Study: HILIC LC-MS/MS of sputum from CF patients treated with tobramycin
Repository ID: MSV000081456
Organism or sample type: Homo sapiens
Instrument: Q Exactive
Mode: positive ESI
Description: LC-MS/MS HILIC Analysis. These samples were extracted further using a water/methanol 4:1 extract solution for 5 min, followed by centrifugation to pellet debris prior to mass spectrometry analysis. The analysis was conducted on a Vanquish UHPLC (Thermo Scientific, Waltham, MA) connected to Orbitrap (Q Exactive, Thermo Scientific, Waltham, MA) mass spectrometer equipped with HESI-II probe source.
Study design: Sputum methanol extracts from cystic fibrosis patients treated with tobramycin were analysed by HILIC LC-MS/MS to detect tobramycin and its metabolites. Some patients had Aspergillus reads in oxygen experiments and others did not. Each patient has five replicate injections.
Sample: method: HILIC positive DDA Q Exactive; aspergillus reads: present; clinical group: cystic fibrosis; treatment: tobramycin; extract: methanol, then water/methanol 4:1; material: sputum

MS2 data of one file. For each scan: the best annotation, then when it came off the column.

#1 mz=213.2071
m/z 84.0810 | I 10 | ann C5H10N+ (loss of C6H15N3)
m/z 85.0759 | I 40 | ann C4H9N2+ (loss of C7H16N2)
m/z 88.0758 | I 23
m/z 98.0965 | I 4 | ann C6H12N+ (loss of C5H13N3)
m/z 100.1119 | I 53 | ann C6H14N+ (loss of C5H11N3)
m/z 112.1121 | I 70 | ann C7H14N+ (loss of C4H11N3)
m/z 113.1151 | I 5
m/z 126.1281 | I 5 | ann C8H16N+ (loss of C3H9N3)
m/z 129.1385 | I 100 | ann C7H17N2+ (loss of C4H8N2)
m/z 143.1534 | I 5 | ann C8H19N2+ (loss of C3H6N2)
m/z 169.1699 | I 10 | ann C10H21N2+ (loss of CH4N2)
m/z 213.2073 | I 25 | ann precursor
Interpretation: C11H25N4+; most likely C11H24N4 as [M+H]+. No structure assigned. (p = 0.72). Elutes at 8.1 min.

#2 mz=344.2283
m/z 88.0755 | I 4
m/z 89.0597 | I 100 | ann C4H9O2+
m/z 106.0863 | I 21
m/z 132.0718 | I 5
m/z 133.0858 | I 71 | ann C6H13O3+
m/z 177.1117 | I 8 | ann C8H17O4+ (loss of C6H17NO4)
m/z 255.3137 | I 6
m/z 324.0458 | I 7
m/z 327.2019 | I 32 | ann C14H31O8+ (loss of NH3)
m/z 328.2038 | I 7
Interpretation: Composition C14H34NO8+; not identified further. Class: Organooxygen compounds. (p = 1.00). Elutes at 1.5 min.

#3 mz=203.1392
m/z 100.0757 | I 100 | ann C5H10NO+ (loss of C4H9NO2)
m/z 101.0790 | I 7
m/z 125.1073 | I 4 | ann C7H13N2+ (loss of C2H6O3)
m/z 126.0913 | I 11 | ann C7H12NO+ (loss of C2H7NO2)
m/z 185.1285 | I 4
m/z 186.1125 | I 3
m/z 203.1392 | I 29 | ann precursor
Interpretation: Composition C9H19N2O3+; not identified further. Class: Carboxylic acids and derivatives. (p = 1.00). Elutes at 5.6 min.

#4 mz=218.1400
m/z 150.0774 | I 100 | ann C6H8N5+ (loss of C5H8)
m/z 151.0811 | I 9
m/z 162.0777 | I 14 | ann C7H8N5+ (loss of C4H8)
m/z 218.1396 | I 46 | ann precursor
Interpretation: C11H16N5+; most likely C11H15N5 as [M+H]+. No structure assigned. (p = 0.96). Elutes at 3.5 min.
Ranked candidates for C11H15N5 [M+H]+: 26% 9-methyl-N-(3-methylbut-2-enyl)purin-6-amine, CC(C)=CCNc1ncnc2c1ncn2C; 11% N-methyl-N-(3-methylbut-2-enyl)-7H-purin-6-amine, CC(C)=CCN(C)c1ncnc2nc[nH]c12; 8% CC(C)=CCNc1ncnc2c1cnn2C; 7% 7-methyl-N-(3-methylbut-2-enyl)purin-6-amine, CC(C)=CCNc1ncnc2ncn(C)c12; 48% something else

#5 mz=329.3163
m/z 268.2632 | I 100 | ann C17H34NO+ (loss of C2H7NO)
m/z 269.2666 | I 25
m/z 329.3165 | I 12 | ann precursor
Interpretation: Composition C19H41N2O2+; not identified further. (p = 0.97). Elutes at 4.2 min.
Ranked candidates for C19H40N2O2 [M+H]+: 30% N,N-dimethyl-3-(tetradecanoylamino)propan-1-amine oxide, CCCCCCCCCCCCCC(=O)NCCC[N+](C)(C)[O-]; 4% N-[2-(2-hydroxyethylamino)ethyl]pentadecanamide, CCCCCCCCCCCCCCC(=O)NCCNCCO; 66% something else

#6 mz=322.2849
m/z 81.0333 | I 3 | ann C5H5O+
m/z 92.1160 | I 2
m/z 249.1961 | I 3 | ann C15H25N2O+ (loss of C4H11N)
m/z 305.2579 | I 22 | ann C19H33N2O+ (loss of NH3)
m/z 306.2623 | I 3
m/z 322.2847 | I 100 | ann precursor
Interpretation: Ion formula probably C19H36N3O+. (p = 0.66). Elutes at 3.6 min.

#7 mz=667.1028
m/z 81.0336 | I 37 | ann C5H5O+
m/z 121.0259 | I 5 | ann C5H6NaO2+
m/z 200.9923 | I 48 | ann C5H7NaO5P+
m/z 219.0031 | I 21
m/z 345.0461 | I 100
m/z 346.0505 | I 11
Interpretation: Composition C20H30N4NaO16P2+; not identified further. Class: Pyrimidine nucleotides. (p = 0.99). Elutes at 4.9 min.

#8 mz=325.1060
m/z 84.0446 | I 13 | ann C4H6NO+
m/z 84.9817 | I 5
m/z 126.0549 | I 73 | ann C6H8NO2+ (loss of C5H13NO5S)
m/z 138.0550 | I 100 | ann C7H8NO2+ (loss of C4H13NO5S)
m/z 144.0661 | I 24 | ann C6H10NO3+ (loss of C5H11NO4S)
m/z 168.0661 | I 25 | ann C8H10NO3+ (loss of C3H11NO4S)
m/z 186.0760 | I 34 | ann C8H12NO4+ (loss of C3H9NO3S)
m/z 307.0944 | I 13
Interpretation: C11H21N2O7S+; most likely C11H20N2O7S as [M+H]+. No structure assigned. (p = 0.96). Elutes at 5.2 min.
Ranked candidates for C11H20N2O7S [M+H]+: 13% CC(=O)NC1C(NC(CS)C(=O)O)OC(CO)C(O)C1O; 6% CC(=O)NC1C(SCC(N)C(=O)O)OC(CO)C(O)C1O; 4% CC(=O)NC1C(O)OC(CO)C(O)C1OC(C)C(=O)NS (in silico); 77% something else

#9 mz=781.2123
m/z 226.0684 | I 11 | ann C8H13NNaO5+
m/z 242.9256 | I 4
m/z 286.0904 | I 15 | ann C10H17NNaO7+
m/z 314.7569 | I 3
m/z 341.1025 | I 3
m/z 402.1006 | I 100 | ann C14H21NNaO11+
m/z 402.1498 | I 5
m/z 403.1035 | I 14
m/z 481.1216 | I 3
Interpretation: Composition C28H42N2NaO22+; not identified further. Class: Organooxygen compounds. (p = 0.97). Elutes at 4.8 min.

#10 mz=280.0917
m/z 86.0965 | I 16 | ann C5H12N+ (loss of C3H8NaO6P)
m/z 104.1070 | I 68 | ann C5H14NO+ choline
m/z 105.1101 | I 4
m/z 154.1734 | I 3
m/z 216.8790 | I 3
m/z 216.9506 | I 7
m/z 221.0189 | I 100 | ann C5H11NaO6P+ (*CCOP(=O)([O-])OCC(O)CO)
m/z 222.0227 | I 5
m/z 234.9610 | I 20
m/z 280.0912 | I 43 | ann precursor
Interpretation: [M+Na]+ of C8H20NO6P: Glycero-3-phosphocholine, C[N+](C)(C)CCOP(=O)([O-])OCC(O)CO. Class: Glycerophospholipids. (p = 0.96). Elutes at 6.7 min.
Ranked candidates for C8H20NO6P [M+Na]+: 96% Glycero-3-phosphocholine, C[N+](C)(C)CCOP(=O)([O-])OCC(O)CO; 4% something else

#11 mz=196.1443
m/z 83.0604 | I 7 | ann C4H7N2+ (loss of C6H11NO)
m/z 120.0807 | I 100 | ann C8H10N+ (loss of C2H8N2O)
m/z 121.0839 | I 10
m/z 125.0709 | I 51 | ann C6H9N2O+ (loss of C4H9N)
m/z 134.0967 | I 8 | ann C9H12N+ (loss of CH6N2O)
m/z 137.1073 | I 23 | ann C8H13N2+ (loss of C2H5NO)
m/z 138.0910 | I 19 | ann C8H12NO+ (loss of C2H6N2)
m/z 140.0703 | I 29
m/z 153.1386 | I 5 | ann C9H17N2+ (loss of HNCO)
m/z 179.1180 | I 35 | ann C10H15N2O+ (loss of NH3)
m/z 196.1451 | I 81 | ann precursor
Interpretation: Ion formula probably C10H18N3O+. (p = 0.77). Elutes at 4.2 min.

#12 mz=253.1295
m/z 110.0712 | I 100 | ann C5H8N3+ (loss of C6H9NO3)
m/z 156.0770 | I 8 | ann C6H10N3O2+ (loss of C5H7NO)
m/z 234.2132 | I 4
m/z 235.1192 | I 46 | ann C11H15N4O2+ (loss of H2O)
m/z 236.1223 | I 17
Interpretation: C11H17N4O3+; most likely C11H16N4O3 as [M+H]+. No structure assigned. Class: Carboxylic acids and derivatives. (p = 0.89). Elutes at 6.6 min.
Ranked candidates for C11H16N4O3 [M+H]+: 11% Histidylproline, NC(Cc1c[nH]cn1)C(=O)N1CCCC1C(=O)O; 9% O=C(CCN1CC1)NC(Cc1cnc[nH]1)C(=O)O (in silico); 6% Pro-His, O=C(O)C(Cc1cnc[nH]1)NC(=O)C1CCCN1; 74% something else

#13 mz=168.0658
m/z 84.0445 | I 7 | ann C4H6NO+ (loss of C4H4O2)
m/z 85.0477 | I 4
m/z 89.0598 | I 4
m/z 96.0445 | I 10 | ann C5H6NO+ (loss of C3H4O2)
m/z 98.0603 | I 3
m/z 122.0603 | I 6 | ann C7H8NO+ (loss of CH2O2)
m/z 124.1122 | I 12
m/z 126.0550 | I 20 | ann C6H8NO2+ (loss of C2H2O)
m/z 127.0585 | I 4
m/z 138.0549 | I 19 | ann C7H8NO2+ (loss of CH2O)
m/z 150.0550 | I 100 | ann C8H8NO2+ (loss of H2O)
m/z 151.0594 | I 16
m/z 168.0657 | I 31 | ann precursor
Interpretation: C8H10NO3+; most likely C8H9NO3 as [M+H]+. No structure assigned. (p = 0.93). Elutes at 1.1 min.

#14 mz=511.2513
m/z 86.0601 | I 10 | ann C4H8NO+
m/z 127.0865 | I 100 | ann C6H11N2O+
m/z 128.0908 | I 6
m/z 155.0813 | I 53 | ann C7H11N2O2+
m/z 169.0947 | I 9
m/z 185.8116 | I 6
m/z 187.1077 | I 42 | ann C8H15N2O3+
m/z 188.1122 | I 7
m/z 325.1479 | I 10
m/z 357.1769 | I 24 | ann C15H25N4O6+ (loss of C7H10N2O2)
m/z 454.2258 | I 9
m/z 493.2398 | I 7 | ann C22H33N6O7+ (loss of H2O)
m/z 511.2518 | I 45 | ann precursor
Interpretation: C22H35N6O8+; most likely C22H34N6O8 as [M+H]+. No structure assigned. Class: Polypeptides. (p = 0.98). Elutes at 6.4 min.
Ranked candidates for C22H34N6O8 [M+H]+: 44% CC(NC(=O)C1CCCN1C(=O)CNC(=O)C1CC(O)CN1C(=O)C1CCCN1C(=O)CN)C(=O)O; 56% something else
